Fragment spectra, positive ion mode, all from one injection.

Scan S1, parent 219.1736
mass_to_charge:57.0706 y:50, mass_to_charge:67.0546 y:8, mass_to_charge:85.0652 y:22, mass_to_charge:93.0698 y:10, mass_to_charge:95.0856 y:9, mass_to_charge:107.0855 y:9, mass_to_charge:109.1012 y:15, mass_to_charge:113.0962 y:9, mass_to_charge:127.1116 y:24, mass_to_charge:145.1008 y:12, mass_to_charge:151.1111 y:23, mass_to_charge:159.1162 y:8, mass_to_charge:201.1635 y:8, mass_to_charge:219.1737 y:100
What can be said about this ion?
Ion formula C15H23O+; adduct and structure open. Class: Prenol lipids. RT 544 s.
Peak formulas, by exact mass: m/z 57.0706 C4H9+ (C11H14O lost); m/z 67.0546 C5H7+ (C10H16O lost); m/z 85.0652 C5H9O+ (C10H14 lost); m/z 93.0698 C7H9+ (C8H14O lost); m/z 95.0856 C7H11+ (C8H12O lost); m/z 107.0855 C8H11+ (C7H12O lost); m/z 109.1012 C8H13+ (C7H10O lost); m/z 113.0962 C7H13O+ (C8H10 lost); m/z 127.1116 C8H15O+ (C7H8 lost); m/z 145.1008 C11H13+ (C4H10O lost); m/z 151.1111 C10H15O+ (C5H8 lost); m/z 159.1162 C12H15+ (C3H8O lost); m/z 201.1635 C15H21+ (H2O lost); m/z 219.1737 precursor

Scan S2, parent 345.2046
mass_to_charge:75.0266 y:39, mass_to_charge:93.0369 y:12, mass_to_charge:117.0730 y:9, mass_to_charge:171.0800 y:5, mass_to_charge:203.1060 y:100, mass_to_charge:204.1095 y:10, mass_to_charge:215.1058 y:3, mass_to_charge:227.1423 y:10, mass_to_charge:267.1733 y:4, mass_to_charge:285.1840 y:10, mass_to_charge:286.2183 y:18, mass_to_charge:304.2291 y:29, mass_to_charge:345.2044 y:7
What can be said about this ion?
Likely formula C21H28O4 ([M+H]+, ion C21H29O4+). Class: Prenol lipids. RT 545 s.
Candidates for C21H28O4 [M+H]+, with the chance of each: 0.44 Methyl 15-hydroxy-7-oxodehydroabietate, COC(=O)C1(C)CCCC2(C)c3ccc(C(C)(C)O)cc3C(=O)CC12; 0.10 COC(=O)C1(C)CCCC2(C)c3cc(OC)c(C(C)=O)cc3CCC12; 0.05 COC(=O)C1(C)CCCC2(C)c3cc(O)c(C(C)C)cc3C(=O)CC12; 0.41 none of these
Peak formulas, by exact mass: m/z 171.0800 C12H11O+ (C9H18O3 lost); m/z 203.1060 C13H15O2+ (C8H14O2 lost); m/z 227.1423 C16H19O+ (C5H10O3 lost); m/z 285.1840 C19H25O2+ (C2H4O2 lost); m/z 345.2044 precursor

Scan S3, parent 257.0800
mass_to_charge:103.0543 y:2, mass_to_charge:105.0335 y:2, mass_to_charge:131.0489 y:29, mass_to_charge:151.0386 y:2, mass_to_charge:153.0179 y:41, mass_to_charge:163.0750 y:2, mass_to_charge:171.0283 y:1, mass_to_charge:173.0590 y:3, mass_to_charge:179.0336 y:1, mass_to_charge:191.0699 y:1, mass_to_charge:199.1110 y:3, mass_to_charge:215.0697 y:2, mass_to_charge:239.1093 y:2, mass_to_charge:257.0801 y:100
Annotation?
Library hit: Pinocembrin; C15H12O4; [M+H]+; O=C1CC(c2ccccc2)Oc2cc(O)cc(O)c21. (Phenylpropanoids and polyketides / Flavonoids). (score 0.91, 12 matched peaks). RT 545 s.
Peak formulas, by exact mass: m/z 103.0543 C8H7+ (C7H6O4 lost); m/z 131.0489 C9H7O+ (C6H6O3 lost); m/z 151.0386 C8H7O3+ (C7H6O lost); m/z 153.0179 C7H5O4+ (C8H8 lost); m/z 173.0590 C11H9O2+ (C4H4O2 lost); m/z 179.0336 C9H7O4+ from *C1CC(=O)c2c(O)cc(O)cc2O1; m/z 191.0699 C11H11O3+ (C4H2O lost); m/z 215.0697 C13H11O3+ (C2H2O lost); m/z 257.0801 precursor

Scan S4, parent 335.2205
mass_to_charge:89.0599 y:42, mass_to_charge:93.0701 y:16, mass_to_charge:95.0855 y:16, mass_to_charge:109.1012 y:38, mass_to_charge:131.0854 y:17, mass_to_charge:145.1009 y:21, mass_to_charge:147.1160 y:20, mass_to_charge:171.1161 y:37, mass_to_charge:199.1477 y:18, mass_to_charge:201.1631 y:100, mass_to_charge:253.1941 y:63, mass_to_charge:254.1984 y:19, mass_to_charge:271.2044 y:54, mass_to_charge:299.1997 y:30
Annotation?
Likely formula C20H30O4 ([M+H]+, ion C20H31O4+). RT 550 s.
Candidates for C20H30O4 [M+H]+, with the chance of each: 0.08 CC(C)C1(O)C=C2C(=O)CC3C(C)(C(=O)O)CCCC3(C)C2CC1; 0.04 CC1(C(=O)O)CCCC2(C)C3CC4OC(C)(C)C4(O)C=C3CCC12; 0.88 none of these
Peak formulas, by exact mass: m/z 93.0701 C7H9+; m/z 95.0855 C7H11+; m/z 109.1012 C8H13+; m/z 131.0854 C10H11+; m/z 145.1009 C11H13+ (C9H18O4 lost); m/z 147.1160 C11H15+ (C9H16O4 lost); m/z 171.1161 C13H15+ (C7H16O4 lost); m/z 199.1477 C15H19+ (C5H12O4 lost); m/z 201.1631 C15H21+ (C5H10O4 lost); m/z 253.1941 C19H25+ (CH6O4 lost); m/z 271.2044 C19H27O+ (CH2O2 + H2O lost); m/z 299.1997 C20H27O2+ (2 H2O lost)

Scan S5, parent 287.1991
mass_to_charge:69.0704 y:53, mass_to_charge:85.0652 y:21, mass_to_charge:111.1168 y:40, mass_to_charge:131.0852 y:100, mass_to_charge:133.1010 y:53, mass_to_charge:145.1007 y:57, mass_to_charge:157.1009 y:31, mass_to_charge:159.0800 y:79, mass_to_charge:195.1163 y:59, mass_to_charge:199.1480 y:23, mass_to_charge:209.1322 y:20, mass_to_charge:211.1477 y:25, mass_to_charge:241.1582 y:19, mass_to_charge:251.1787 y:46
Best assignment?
Ion formula C19H27O2+; adduct and structure open. RT 551 s.
Peak formulas, by exact mass: m/z 69.0704 C5H9+; m/z 85.0652 C5H9O+; m/z 111.1168 C8H15+ (C11H12O2 lost); m/z 131.0852 C10H11+ (C9H16O2 lost); m/z 133.1010 C10H13+ (C9H14O2 lost); m/z 145.1007 C11H13+ (C8H14O2 lost); m/z 157.1009 C12H13+ (C7H14O2 lost); m/z 159.0800 C11H11O+ (C8H16O lost); m/z 199.1480 C15H19+ (C4H8O2 lost); m/z 209.1322 C16H17+ (C3H10O2 lost); m/z 211.1477 C16H19+ (C3H8O2 lost); m/z 241.1582 C17H21O+ (C2H6O lost); m/z 251.1787 C19H23+ (2 H2O lost)

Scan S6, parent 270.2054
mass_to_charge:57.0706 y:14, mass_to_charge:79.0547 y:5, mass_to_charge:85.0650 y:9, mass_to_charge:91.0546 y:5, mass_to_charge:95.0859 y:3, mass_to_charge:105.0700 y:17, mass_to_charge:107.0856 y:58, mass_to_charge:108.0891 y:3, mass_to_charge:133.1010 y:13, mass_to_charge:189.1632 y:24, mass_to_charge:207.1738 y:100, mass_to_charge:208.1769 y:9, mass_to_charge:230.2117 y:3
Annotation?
Likely formula C15H24O3 ([M+NH4]+, ion C15H28NO3+). RT 552 s.
Peak formulas, by exact mass: m/z 57.0706 C4H9+; m/z 79.0547 C6H7+ (C9H21NO3 lost); m/z 85.0650 C5H9O+ (C10H19NO2 lost); m/z 91.0546 C7H7+ (C8H21NO3 lost); m/z 105.0700 C8H9+ (C7H19NO3 lost); m/z 107.0856 C8H11+ (C7H17NO3 lost); m/z 133.1010 C10H13+ (C5H15NO3 lost); m/z 189.1632 C14H21+ (CH7NO3 lost); m/z 207.1738 C14H23O+ (CH5NO2 lost)

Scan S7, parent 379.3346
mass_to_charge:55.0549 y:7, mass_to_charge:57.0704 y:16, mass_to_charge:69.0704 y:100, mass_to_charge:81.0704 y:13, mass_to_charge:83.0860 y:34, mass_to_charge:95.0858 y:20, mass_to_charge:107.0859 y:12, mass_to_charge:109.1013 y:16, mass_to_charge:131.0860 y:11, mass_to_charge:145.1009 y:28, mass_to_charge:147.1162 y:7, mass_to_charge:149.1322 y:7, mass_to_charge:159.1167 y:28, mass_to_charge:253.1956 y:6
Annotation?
Ion formula C28H43+; adduct and structure open. Class: Steroids and steroid derivatives. RT 552 s.
Candidates, with the chance of each: 0.26 Ergosterol, CC(C)C(C)C=CC(C)C1CCC2C3=CC=C4CC(O)CCC4(C)C3CCC21C as [M+H-H2O]+; 0.08 CC(C)C(C)C=CC(C)C1CCC2C3C(O)C=C4CC(O)CCC4(C)C3CCC12C as [M+H-2H2O]+; 0.04 CC1=C(C=CC2=CCCC3(C)C2CCC3C(C)C=CC(C)C(C)C)CC(O)CC1 as [M+H-H2O]+; 0.03 ergosta-7,22-diene-3beta,6beta-diol, CC(C)C(C)C=CC(C)C1CCC2C3=CC(O)C4CC(O)CCC4(C)C3CCC21C as [M+H-2H2O]+; 0.59 none of these
Peak formulas, by exact mass: m/z 55.0549 C4H7+; m/z 57.0704 C4H9+; m/z 69.0704 C5H9+; m/z 81.0704 C6H9+; m/z 83.0860 C6H11+; m/z 95.0858 C7H11+; m/z 107.0859 C8H11+; m/z 109.1013 C8H13+; m/z 131.0860 C10H11+; m/z 145.1009 C11H13+; m/z 147.1162 C11H15+; m/z 149.1322 C11H17+; m/z 159.1167 C12H15+; m/z 253.1956 C19H25+ (C9H18 lost)

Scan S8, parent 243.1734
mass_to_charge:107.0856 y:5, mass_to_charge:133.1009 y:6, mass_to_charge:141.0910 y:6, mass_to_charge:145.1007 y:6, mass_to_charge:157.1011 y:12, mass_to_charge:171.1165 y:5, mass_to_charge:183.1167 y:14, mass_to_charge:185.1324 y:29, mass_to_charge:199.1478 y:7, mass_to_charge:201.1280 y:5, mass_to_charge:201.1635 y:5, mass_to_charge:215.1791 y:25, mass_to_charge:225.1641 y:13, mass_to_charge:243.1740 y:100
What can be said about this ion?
Ion formula C17H23O+; adduct and structure open. RT 554 s.
Peak formulas, by exact mass: m/z 107.0856 C8H11+ (C9H12O lost); m/z 133.1009 C10H13+ (C7H10O lost); m/z 145.1007 C11H13+ (C6H10O lost); m/z 157.1011 C12H13+ (C5H10O lost); m/z 171.1165 C13H15+ (C4H8O lost); m/z 183.1167 C14H15+ (C3H8O lost); m/z 185.1324 C14H17+ (C3H6O lost); m/z 199.1478 C15H19+ (C2H4O lost); m/z 201.1280 C14H17O+ (C3H6 lost); m/z 201.1635 C15H21+ (C2H2O lost); m/z 215.1791 C16H23+ (CO lost); m/z 225.1641 C17H21+ (H2O lost); m/z 243.1740 precursor

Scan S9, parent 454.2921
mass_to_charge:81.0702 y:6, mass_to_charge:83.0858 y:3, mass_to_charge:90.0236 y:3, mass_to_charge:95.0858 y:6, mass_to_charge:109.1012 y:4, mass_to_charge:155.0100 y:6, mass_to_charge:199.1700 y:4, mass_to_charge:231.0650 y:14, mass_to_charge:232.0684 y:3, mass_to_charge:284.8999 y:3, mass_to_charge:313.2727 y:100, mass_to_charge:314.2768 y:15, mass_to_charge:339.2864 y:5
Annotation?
lysophosphatidylethanolamine; LPE 16:0; C21H44NO7P; [M+H]+. The spectrum gives chain length, not branching or attachment site. RT 556 s.
Peak formulas, by exact mass: m/z 81.0702 C6H9+; m/z 95.0858 C7H11+; m/z 109.1012 C8H13+; m/z 155.0100 C3H8O5P+; m/z 199.1700 C12H23O2+; m/z 313.2727 C19H37O3+ (C2H8NO4P lost)

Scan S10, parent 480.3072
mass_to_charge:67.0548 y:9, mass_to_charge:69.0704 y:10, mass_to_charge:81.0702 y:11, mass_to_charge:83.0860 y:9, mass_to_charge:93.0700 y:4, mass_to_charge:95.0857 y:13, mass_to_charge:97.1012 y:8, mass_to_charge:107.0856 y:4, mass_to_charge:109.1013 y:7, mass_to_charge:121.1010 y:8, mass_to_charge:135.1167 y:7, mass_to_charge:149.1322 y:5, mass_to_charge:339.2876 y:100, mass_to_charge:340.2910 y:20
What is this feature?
Lipid: LPE 18:1 (C23H46NO7P, [M+H]+). RT 558 s.
Peak formulas, by exact mass: m/z 67.0548 C5H7+; m/z 69.0704 C5H9+; m/z 81.0702 C6H9+; m/z 83.0860 C6H11+; m/z 93.0700 C7H9+; m/z 95.0857 C7H11+; m/z 97.1012 C7H13+; m/z 109.1013 C8H13+; m/z 121.1010 C9H13+; m/z 135.1167 C10H15+; m/z 149.1322 C11H17+

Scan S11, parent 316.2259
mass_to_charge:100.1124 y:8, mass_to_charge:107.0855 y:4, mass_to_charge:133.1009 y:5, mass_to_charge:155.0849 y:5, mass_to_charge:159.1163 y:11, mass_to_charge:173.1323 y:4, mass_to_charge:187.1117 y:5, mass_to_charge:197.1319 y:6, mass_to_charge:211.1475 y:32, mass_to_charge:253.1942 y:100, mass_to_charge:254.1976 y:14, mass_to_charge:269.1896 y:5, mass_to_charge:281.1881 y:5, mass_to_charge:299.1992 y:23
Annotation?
Ion formula C20H30NO2+; adduct and structure open. RT 558 s.
Peak formulas, by exact mass: m/z 133.1009 C10H13+ (C10H17NO2 lost); m/z 155.0849 C12H11+ (C8H19NO2 lost); m/z 159.1163 C12H15+ (C8H15NO2 lost); m/z 187.1117 C13H15O+ (C7H15NO lost); m/z 197.1319 C15H17+ (C5H13NO2 lost); m/z 211.1475 C16H19+ (C4H11NO2 lost); m/z 253.1942 C19H25+ (CH5NO2 lost); m/z 269.1896 C19H25O+ (CH5NO lost); m/z 299.1992 C20H27O2+ (NH3 lost)

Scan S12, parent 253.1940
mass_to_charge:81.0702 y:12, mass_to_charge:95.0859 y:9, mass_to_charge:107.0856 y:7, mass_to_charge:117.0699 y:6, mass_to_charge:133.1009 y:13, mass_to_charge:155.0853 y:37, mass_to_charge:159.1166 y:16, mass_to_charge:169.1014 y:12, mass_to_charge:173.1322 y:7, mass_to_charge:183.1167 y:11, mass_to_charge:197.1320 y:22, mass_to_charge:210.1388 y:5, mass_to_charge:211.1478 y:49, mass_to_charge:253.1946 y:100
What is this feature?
Ion formula C19H25+; adduct and structure open. RT 559 s.
Peak formulas, by exact mass: m/z 81.0702 C6H9+ (C13H16 lost); m/z 95.0859 C7H11+ (C12H14 lost); m/z 107.0856 C8H11+ (C11H14 lost); m/z 117.0699 C9H9+ (C10H16 lost); m/z 133.1009 C10H13+ (C9H12 lost); m/z 155.0853 C12H11+ (C7H14 lost); m/z 159.1166 C12H15+ (C7H10 lost); m/z 169.1014 C13H13+ (C6H12 lost); m/z 173.1322 C13H17+ (C6H8 lost); m/z 183.1167 C14H15+ (C5H10 lost); m/z 197.1320 C15H17+ (C4H8 lost); m/z 211.1478 C16H19+ (C3H6 lost); m/z 253.1946 precursor

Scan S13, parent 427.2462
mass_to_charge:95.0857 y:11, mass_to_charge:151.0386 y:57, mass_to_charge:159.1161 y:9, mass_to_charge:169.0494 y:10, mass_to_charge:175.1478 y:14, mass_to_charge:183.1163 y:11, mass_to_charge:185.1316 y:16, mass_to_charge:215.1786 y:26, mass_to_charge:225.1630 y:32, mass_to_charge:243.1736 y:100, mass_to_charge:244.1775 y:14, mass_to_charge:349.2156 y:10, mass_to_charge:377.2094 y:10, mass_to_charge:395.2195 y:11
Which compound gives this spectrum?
Ion formula C26H35O5+; adduct and structure open. RT 560 s.
Peak formulas, by exact mass: m/z 95.0857 C7H11+; m/z 151.0386 C8H7O3+; m/z 159.1161 C12H15+; m/z 169.0494 C8H9O4+; m/z 175.1478 C13H19+; m/z 183.1163 C14H15+; m/z 185.1316 C14H17+; m/z 215.1786 C16H23+; m/z 225.1630 C17H21+; m/z 243.1736 C17H23O+ (C9H12O4 lost); m/z 349.2156 C24H29O2+ (C2H6O3 lost)

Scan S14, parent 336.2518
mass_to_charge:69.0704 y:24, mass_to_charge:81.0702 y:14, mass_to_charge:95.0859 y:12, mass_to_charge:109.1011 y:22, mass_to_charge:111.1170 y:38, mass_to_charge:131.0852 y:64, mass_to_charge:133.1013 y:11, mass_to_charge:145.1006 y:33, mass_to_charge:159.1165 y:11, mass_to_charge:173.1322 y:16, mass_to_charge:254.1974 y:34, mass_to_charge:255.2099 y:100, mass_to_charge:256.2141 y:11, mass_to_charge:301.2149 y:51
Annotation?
Likely formula C20H30O3 ([M+NH4]+, ion C20H34NO3+). RT 560 s.
Peak formulas, by exact mass: m/z 69.0704 C5H9+; m/z 81.0702 C6H9+; m/z 95.0859 C7H11+; m/z 109.1011 C8H13+; m/z 111.1170 C8H15+; m/z 131.0852 C10H11+; m/z 133.1013 C10H13+; m/z 145.1006 C11H13+ (C9H21NO3 lost); m/z 159.1165 C12H15+ (C8H19NO3 lost); m/z 173.1322 C13H17+ (C7H17NO3 lost); m/z 255.2099 C19H27+ (CH7NO3 lost); m/z 301.2149 C20H29O2+ (H2O + NH3 lost)

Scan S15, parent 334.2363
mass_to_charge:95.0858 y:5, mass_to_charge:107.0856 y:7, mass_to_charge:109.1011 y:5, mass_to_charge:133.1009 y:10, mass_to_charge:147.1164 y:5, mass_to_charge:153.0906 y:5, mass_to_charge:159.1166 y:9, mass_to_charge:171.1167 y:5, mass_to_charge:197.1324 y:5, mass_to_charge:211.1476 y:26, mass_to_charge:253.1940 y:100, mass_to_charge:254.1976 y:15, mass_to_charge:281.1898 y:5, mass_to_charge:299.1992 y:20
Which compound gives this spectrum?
Likely formula C20H28O3 ([M+NH4]+, ion C20H32NO3+). RT 561 s.
Peak formulas, by exact mass: m/z 95.0858 C7H11+; m/z 107.0856 C8H11+; m/z 109.1011 C8H13+; m/z 133.1009 C10H13+; m/z 147.1164 C11H15+ (C9H17NO3 lost); m/z 153.0906 C9H13O2+ (C11H19NO lost); m/z 159.1166 C12H15+ (C8H17NO3 lost); m/z 171.1167 C13H15+ (C7H17NO3 lost); m/z 253.1940 C19H25+ (CH7NO3 lost); m/z 281.1898 C20H25O+ (2 H2O + NH3 lost); m/z 299.1992 C20H27O2+ (H2O + NH3 lost)

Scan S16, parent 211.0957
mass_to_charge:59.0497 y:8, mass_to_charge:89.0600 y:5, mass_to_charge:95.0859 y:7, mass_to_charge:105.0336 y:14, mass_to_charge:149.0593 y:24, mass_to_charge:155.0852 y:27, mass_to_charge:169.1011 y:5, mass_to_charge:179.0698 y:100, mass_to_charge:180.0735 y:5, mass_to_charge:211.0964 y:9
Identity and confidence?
Likely formula C11H14O4 ([M+H]+, ion C11H15O4+). Class: Benzene and substituted derivatives. RT 561 s.
Peak formulas, by exact mass: m/z 59.0497 C3H7O+ (C8H8O3 lost); m/z 89.0600 C4H9O2+ (C7H6O2 lost); m/z 95.0859 C7H11+ (C4H4O4 lost); m/z 105.0336 C7H5O+ (C4H10O3 lost); m/z 149.0593 C9H9O2+ (C2H6O2 lost); m/z 179.0698 C10H11O3+ (CH4O lost); m/z 211.0964 precursor

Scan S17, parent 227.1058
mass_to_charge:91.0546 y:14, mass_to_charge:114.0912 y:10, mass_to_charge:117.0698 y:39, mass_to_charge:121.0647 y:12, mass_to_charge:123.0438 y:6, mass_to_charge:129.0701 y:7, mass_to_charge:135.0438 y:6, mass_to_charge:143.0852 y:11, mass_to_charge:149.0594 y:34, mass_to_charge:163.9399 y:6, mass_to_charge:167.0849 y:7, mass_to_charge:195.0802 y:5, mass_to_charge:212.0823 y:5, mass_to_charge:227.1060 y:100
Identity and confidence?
Ion formula C15H15O2+; adduct and structure open. RT 561 s.
Peak formulas, by exact mass: m/z 91.0546 C7H7+ (C8H8O2 lost); m/z 117.0698 C9H9+ (C6H6O2 lost); m/z 121.0647 C8H9O+ (C7H6O lost); m/z 123.0438 C7H7O2+ (C8H8 lost); m/z 129.0701 C10H9+ (C5H6O2 lost); m/z 135.0438 C8H7O2+ (C7H8 lost); m/z 143.0852 C11H11+ (C4H4O2 lost); m/z 149.0594 C9H9O2+ (C6H6 lost); m/z 167.0849 C13H11+ (C2H4O2 lost); m/z 195.0802 C14H11O+ (CH4O lost); m/z 212.0823 C14H12O2+•; m/z 227.1060 precursor

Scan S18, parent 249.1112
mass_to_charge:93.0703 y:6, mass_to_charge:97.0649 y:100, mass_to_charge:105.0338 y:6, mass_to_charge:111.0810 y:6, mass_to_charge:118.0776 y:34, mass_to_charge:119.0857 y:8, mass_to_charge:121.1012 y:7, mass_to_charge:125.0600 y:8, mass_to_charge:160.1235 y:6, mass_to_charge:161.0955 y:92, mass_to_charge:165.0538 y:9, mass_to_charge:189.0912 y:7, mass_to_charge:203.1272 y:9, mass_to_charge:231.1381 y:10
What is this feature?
Ion formula C14H17O4+; adduct and structure open. RT 562 s.
Peak formulas, by exact mass: m/z 93.0703 C7H9+ (C7H8O4 lost); m/z 97.0649 C6H9O+ (C8H8O3 lost); m/z 105.0338 C7H5O+ (C7H12O3 lost); m/z 111.0810 C7H11O+ (C7H6O3 lost); m/z 118.0776 C9H10+•; m/z 119.0857 C9H11+ (C5H6O4 lost); m/z 121.1012 C9H13+ (C5H4O4 lost); m/z 125.0600 C7H9O2+ (C7H8O2 lost); m/z 161.0955 C11H13O+ (C3H4O3 lost); m/z 165.0538 C9H9O3+ (C5H8O lost); m/z 189.0912 C12H13O2+ (C2H4O2 lost)

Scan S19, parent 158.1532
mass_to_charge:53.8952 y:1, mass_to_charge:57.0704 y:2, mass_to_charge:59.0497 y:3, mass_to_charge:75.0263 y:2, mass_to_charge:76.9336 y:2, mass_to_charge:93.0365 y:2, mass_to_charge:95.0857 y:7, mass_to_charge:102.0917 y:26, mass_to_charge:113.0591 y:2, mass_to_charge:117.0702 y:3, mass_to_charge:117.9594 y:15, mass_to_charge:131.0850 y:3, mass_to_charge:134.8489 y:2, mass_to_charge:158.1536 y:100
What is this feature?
Likely formula C9H19NO ([M+H]+, ion C9H20NO+). RT 563 s.
Peak formulas, by exact mass: m/z 57.0704 C4H9+ (C5H11NO lost); m/z 59.0497 C3H7O+ (C6H13N lost); m/z 95.0857 C7H11+ (C2H9NO lost); m/z 102.0917 C5H12NO+ (C4H8 lost); m/z 158.1536 precursor

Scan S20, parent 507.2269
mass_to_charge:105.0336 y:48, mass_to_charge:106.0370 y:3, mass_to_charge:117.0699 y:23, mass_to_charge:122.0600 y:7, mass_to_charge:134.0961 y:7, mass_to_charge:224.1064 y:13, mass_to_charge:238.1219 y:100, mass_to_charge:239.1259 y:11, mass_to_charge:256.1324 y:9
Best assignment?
Level 2: Asperphenamate | C32H30N2O4 | [M+H]+ | O=C(NC(COC(=O)C(Cc1ccccc1)NC(=O)c1ccccc1)Cc1ccccc1)c1ccccc1. (Carboxylic acids and derivatives). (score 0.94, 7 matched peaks). RT 566 s.
Peak formulas, by exact mass: m/z 105.0336 C7H5O+ benzoyl; m/z 117.0699 C9H9+; m/z 122.0600 C7H8NO+ from *NC(=O)c1ccccc1; m/z 134.0961 C9H12N+; m/z 224.1064 C15H14NO+ from *C(Cc1ccccc1)NC(=O)c1ccccc1; m/z 238.1219 C16H16NO+ from *CC(Cc1ccccc1)NC(=O)c1ccccc1; m/z 256.1324 C16H18NO2+

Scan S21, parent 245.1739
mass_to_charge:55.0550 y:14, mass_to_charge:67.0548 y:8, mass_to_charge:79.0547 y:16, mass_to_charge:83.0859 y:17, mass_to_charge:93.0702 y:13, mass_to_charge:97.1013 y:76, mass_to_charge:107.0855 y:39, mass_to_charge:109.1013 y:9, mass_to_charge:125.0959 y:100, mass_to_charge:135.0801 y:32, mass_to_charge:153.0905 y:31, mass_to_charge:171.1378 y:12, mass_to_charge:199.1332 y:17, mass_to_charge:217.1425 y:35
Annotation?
Putatively Diethyl azelate (C13H24O4, [M+H]+): CCOC(=O)CCCCCCCC(=O)OCC. Class: Lipids and lipid-like molecules > Fatty Acyls. RT 568 s.
Peak formulas, by exact mass: m/z 83.0859 C6H11+ (C7H14O4 lost); m/z 93.0702 C7H9+ (C6H16O4 lost); m/z 97.1013 C7H13+ (C6H12O4 lost); m/z 107.0855 C8H11+ (C5H14O4 lost); m/z 109.1013 C8H13+ (C5H12O4 lost); m/z 125.0959 C8H13O+ (C5H12O3 lost); m/z 171.1378 C10H19O2+ from *CCCCCCCC(=O)OCC; m/z 199.1332 C11H19O3+ (C2H6O lost); m/z 217.1425 C11H21O4+ (C2H4 lost)

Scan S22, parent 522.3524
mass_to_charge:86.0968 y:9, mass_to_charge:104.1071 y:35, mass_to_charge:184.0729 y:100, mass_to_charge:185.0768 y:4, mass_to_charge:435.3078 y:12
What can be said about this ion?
Level 3: LPC 18:1 | C26H52NO7P | [M+H]+. Double-bond position and branching are not determined. RT 570 s.
Peak formulas, by exact mass: m/z 86.0968 C5H12N+; m/z 104.1071 C5H14NO+; m/z 184.0729 C5H15NO4P+

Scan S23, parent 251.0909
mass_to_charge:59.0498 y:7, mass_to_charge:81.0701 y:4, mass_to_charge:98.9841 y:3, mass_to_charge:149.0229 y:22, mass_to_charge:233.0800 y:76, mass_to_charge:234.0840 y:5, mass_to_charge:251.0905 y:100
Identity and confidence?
Likely formula C13H14O5 ([M+H]+, ion C13H15O5+). RT 570 s.
Candidates for C13H14O5 [M+H]+, with the chance of each: 0.29 Citrinin, CC1=c2c(C)c(O)c(C(=O)O)c(O)c2=COC1C; 0.05 4-(1,3-benzodioxol-5-yl)-3,3-dimethyl-4-oxobutanoic acid, CC(C)(CC(=O)O)C(=O)c1ccc2c(c1)OCO2; 0.05 4-(1,3-benzodioxol-5-yl)-2,3-dimethyl-4-oxobutanoic acid, CC(C(=O)O)C(C)C(=O)c1ccc2c(c1)OCO2; 0.05 4-(1,3-benzodioxol-5-yl)-2,2-dimethyl-4-oxobutanoic acid, CC(C)(CC(=O)c1ccc2c(c1)OCO2)C(=O)O; 0.56 none of these
Peak formulas, by exact mass: m/z 59.0498 C3H7O+ (C10H8O4 lost); m/z 81.0701 C6H9+ (C7H6O5 lost); m/z 149.0229 C8H5O3+ (C5H10O2 lost); m/z 233.0800 C13H13O4+ (H2O lost); m/z 251.0905 precursor

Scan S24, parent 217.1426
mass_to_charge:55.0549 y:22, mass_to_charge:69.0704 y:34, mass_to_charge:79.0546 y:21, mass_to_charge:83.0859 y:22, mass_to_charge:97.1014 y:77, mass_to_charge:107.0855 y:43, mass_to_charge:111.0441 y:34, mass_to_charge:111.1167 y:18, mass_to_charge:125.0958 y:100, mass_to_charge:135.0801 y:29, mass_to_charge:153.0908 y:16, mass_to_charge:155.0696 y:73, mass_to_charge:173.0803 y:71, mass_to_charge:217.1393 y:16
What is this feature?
Ion formula C11H21O4+; adduct and structure open. May be an in-source fragment of S21. RT 570 s.
Peak formulas, by exact mass: m/z 55.0549 C4H7+ (C7H14O4 lost); m/z 69.0704 C5H9+ (C6H12O4 lost); m/z 79.0546 C6H7+ (C5H14O4 lost); m/z 83.0859 C6H11+ (C5H10O4 lost); m/z 97.1014 C7H13+ (C4H8O4 lost); m/z 107.0855 C8H11+ (C3H10O4 lost); m/z 111.0441 C6H7O2+ (C5H14O2 lost); m/z 111.1167 C8H15+ (C3H6O4 lost); m/z 125.0958 C8H13O+ (C3H8O3 lost); m/z 135.0801 C9H11O+ (C2H10O3 lost); m/z 153.0908 C9H13O2+ (C2H8O2 lost); m/z 155.0696 C8H11O3+ (C3H10O lost); m/z 173.0803 C8H13O4+ (C3H8 lost)

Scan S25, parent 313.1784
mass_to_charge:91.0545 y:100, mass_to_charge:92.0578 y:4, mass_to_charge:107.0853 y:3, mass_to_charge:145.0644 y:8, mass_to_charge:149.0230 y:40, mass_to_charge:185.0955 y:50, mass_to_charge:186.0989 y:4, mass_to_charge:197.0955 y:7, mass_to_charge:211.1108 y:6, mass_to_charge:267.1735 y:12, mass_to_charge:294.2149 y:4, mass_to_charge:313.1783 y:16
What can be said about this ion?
Ion formula C20H25O3+; adduct and structure open. RT 573 s.
Peak formulas, by exact mass: m/z 91.0545 C7H7+; m/z 145.0644 C10H9O+ (C10H16O2 lost); m/z 149.0230 C8H5O3+ (C12H20 lost); m/z 185.0955 C13H13O+ (C7H12O2 lost); m/z 197.0955 C14H13O+ (C6H12O2 lost); m/z 211.1108 C15H15O+ (C5H10O2 lost); m/z 267.1735 C19H23O+ (CH2O2 lost); m/z 313.1783 precursor

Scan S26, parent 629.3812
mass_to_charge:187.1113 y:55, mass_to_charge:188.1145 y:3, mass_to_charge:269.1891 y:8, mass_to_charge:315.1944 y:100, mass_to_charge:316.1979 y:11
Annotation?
Ion formula C40H53O6+; adduct and structure open. Class: Prenol lipids. RT 575 s.
Peak formulas, by exact mass: m/z 187.1113 C13H15O+; m/z 269.1891 C19H25O+; m/z 315.1944 C20H27O3+

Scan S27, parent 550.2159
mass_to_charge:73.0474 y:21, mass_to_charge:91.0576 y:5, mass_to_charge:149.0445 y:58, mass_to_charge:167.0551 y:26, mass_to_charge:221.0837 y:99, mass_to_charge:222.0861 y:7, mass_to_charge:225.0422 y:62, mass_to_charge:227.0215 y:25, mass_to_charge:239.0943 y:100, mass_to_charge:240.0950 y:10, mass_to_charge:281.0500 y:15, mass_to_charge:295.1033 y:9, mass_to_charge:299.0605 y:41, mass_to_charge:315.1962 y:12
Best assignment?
No confident match or formula. RT 576 s.

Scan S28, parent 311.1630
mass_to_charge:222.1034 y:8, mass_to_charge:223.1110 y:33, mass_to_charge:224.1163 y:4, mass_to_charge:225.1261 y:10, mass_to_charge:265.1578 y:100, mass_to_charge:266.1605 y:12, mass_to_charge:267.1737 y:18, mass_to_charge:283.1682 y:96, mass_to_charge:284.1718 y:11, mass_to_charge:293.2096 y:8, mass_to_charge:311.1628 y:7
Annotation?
Ion formula C20H23O3+; adduct and structure open. RT 580 s.
Peak formulas, by exact mass: m/z 223.1110 C16H15O+ (C4H8O2 lost); m/z 265.1578 C19H21O+ (CH2O2 lost); m/z 267.1737 C19H23O+ (CO2 lost); m/z 283.1682 C19H23O2+ (CO lost); m/z 311.1628 precursor

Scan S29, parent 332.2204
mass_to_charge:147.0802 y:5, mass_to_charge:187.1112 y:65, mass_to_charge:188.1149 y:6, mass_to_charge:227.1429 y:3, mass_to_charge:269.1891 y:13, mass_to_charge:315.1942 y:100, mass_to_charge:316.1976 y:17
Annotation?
Ion formula C20H30NO3+; adduct and structure open. RT 584 s.
Peak formulas, by exact mass: m/z 147.0802 C10H11O+ (C10H19NO2 lost); m/z 187.1112 C13H15O+ (C7H15NO2 lost); m/z 269.1891 C19H25O+ (CH5NO2 lost); m/z 315.1942 C20H27O3+ (NH3 lost)

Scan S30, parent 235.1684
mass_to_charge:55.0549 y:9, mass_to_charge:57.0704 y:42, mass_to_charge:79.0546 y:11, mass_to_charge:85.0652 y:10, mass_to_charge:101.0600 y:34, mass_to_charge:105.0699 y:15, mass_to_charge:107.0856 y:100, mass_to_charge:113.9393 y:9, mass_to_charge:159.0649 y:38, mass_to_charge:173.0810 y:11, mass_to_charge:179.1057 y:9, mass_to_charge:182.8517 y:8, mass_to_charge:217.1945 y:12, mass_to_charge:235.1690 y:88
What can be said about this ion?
Ion formula C15H23O2+; adduct and structure open. RT 587 s.
Candidates for C15H22O2 [M+H]+, with the chance of each: 0.08 Deca-4,6-diyn-1-yl 3-methylbutanoate, CCCC#CC#CCCCOC(=O)CC(C)C; 0.07 8-tricyclo[5.2.1.02,6]dec-2(6)-enyl 2-methylbutanoate, CCC(C)C(=O)OC1CC2CC1C1=C2CCC1; 0.85 none of these
Peak formulas, by exact mass: m/z 55.0549 C4H7+ (C11H16O2 lost); m/z 57.0704 C4H9+ (C11H14O2 lost); m/z 79.0546 C6H7+ (C9H16O2 lost); m/z 85.0652 C5H9O+ (C10H14O lost); m/z 101.0600 C5H9O2+ (C10H14 lost); m/z 105.0699 C8H9+ (C7H14O2 lost); m/z 107.0856 C8H11+ (C7H12O2 lost); m/z 179.1057 C11H15O2+ (C4H8 lost); m/z 235.1690 precursor

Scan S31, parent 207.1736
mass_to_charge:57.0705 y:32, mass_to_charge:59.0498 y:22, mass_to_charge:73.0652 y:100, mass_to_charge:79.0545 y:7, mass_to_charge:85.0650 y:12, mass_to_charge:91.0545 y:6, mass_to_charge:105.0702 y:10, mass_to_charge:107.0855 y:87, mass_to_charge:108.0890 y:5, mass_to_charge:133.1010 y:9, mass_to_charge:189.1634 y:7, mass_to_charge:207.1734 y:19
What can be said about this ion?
Ion formula C14H23O+; adduct and structure open. RT 589 s.
Peak formulas, by exact mass: m/z 57.0705 C4H9+ (C10H14O lost); m/z 59.0498 C3H7O+ (C11H16 lost); m/z 73.0652 C4H9O+ (C10H14 lost); m/z 79.0545 C6H7+ (C8H16O lost); m/z 85.0650 C5H9O+ (C9H14 lost); m/z 91.0545 C7H7+ (C7H16O lost); m/z 105.0702 C8H9+ (C6H14O lost); m/z 107.0855 C8H11+ (C6H12O lost); m/z 133.1010 C10H13+ (C4H10O lost); m/z 189.1634 C14H21+ (H2O lost); m/z 207.1734 precursor

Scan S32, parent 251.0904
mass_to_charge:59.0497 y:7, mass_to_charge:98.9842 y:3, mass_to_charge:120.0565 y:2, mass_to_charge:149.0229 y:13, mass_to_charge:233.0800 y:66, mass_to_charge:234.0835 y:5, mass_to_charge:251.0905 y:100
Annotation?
Likely formula C13H14O5 ([M+H]+, ion C13H15O5+). RT 592 s.
Candidates for C13H14O5 [M+H]+, with the chance of each: 0.29 Citrinin, CC1=c2c(C)c(O)c(C(=O)O)c(O)c2=COC1C; 0.05 4-(1,3-benzodioxol-5-yl)-3,3-dimethyl-4-oxobutanoic acid, CC(C)(CC(=O)O)C(=O)c1ccc2c(c1)OCO2; 0.05 4-(1,3-benzodioxol-5-yl)-2,3-dimethyl-4-oxobutanoic acid, CC(C(=O)O)C(C)C(=O)c1ccc2c(c1)OCO2; 0.05 4-(1,3-benzodioxol-5-yl)-2,2-dimethyl-4-oxobutanoic acid, CC(C)(CC(=O)c1ccc2c(c1)OCO2)C(=O)O; 0.56 none of these
Peak formulas, by exact mass: m/z 59.0497 C3H7O+ (C10H8O4 lost); m/z 149.0229 C8H5O3+ (C5H10O2 lost); m/z 233.0800 C13H13O4+ (H2O lost); m/z 251.0905 precursor

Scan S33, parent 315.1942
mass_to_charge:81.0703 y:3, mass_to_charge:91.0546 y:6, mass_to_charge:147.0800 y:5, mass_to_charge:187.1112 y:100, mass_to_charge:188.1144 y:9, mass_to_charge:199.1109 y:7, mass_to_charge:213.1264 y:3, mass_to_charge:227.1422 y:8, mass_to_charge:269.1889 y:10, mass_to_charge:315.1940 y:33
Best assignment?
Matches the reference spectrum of 1,4a-dimethyl-9-oxo-7-propan-2-yl-3,4,10,10a-tetrahydro-2H-phenanthrene-1-carboxylic acid. Formula C20H26O3, ion [M+H]+, structure CC(C)c1ccc2c(c1)C(=O)CC1C(C)(C(=O)O)CCCC21C. Class: Lipids and lipid-like molecules / Prenol lipids. RT 594 s.
Peak formulas, by exact mass: m/z 147.0800 C10H11O+ (C10H16O2 lost); m/z 187.1112 C13H15O+ (C7H12O2 lost); m/z 199.1109 C14H15O+ (C6H12O2 lost); m/z 213.1264 C15H17O+ (C5H10O2 lost); m/z 227.1422 C16H19O+ (C4H8O2 lost); m/z 269.1889 C19H25O+ (CH2O2 lost); m/z 315.1940 precursor

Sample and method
The study covers: Bacteria, Fungi
MS platform: Q Exactive Plus
Study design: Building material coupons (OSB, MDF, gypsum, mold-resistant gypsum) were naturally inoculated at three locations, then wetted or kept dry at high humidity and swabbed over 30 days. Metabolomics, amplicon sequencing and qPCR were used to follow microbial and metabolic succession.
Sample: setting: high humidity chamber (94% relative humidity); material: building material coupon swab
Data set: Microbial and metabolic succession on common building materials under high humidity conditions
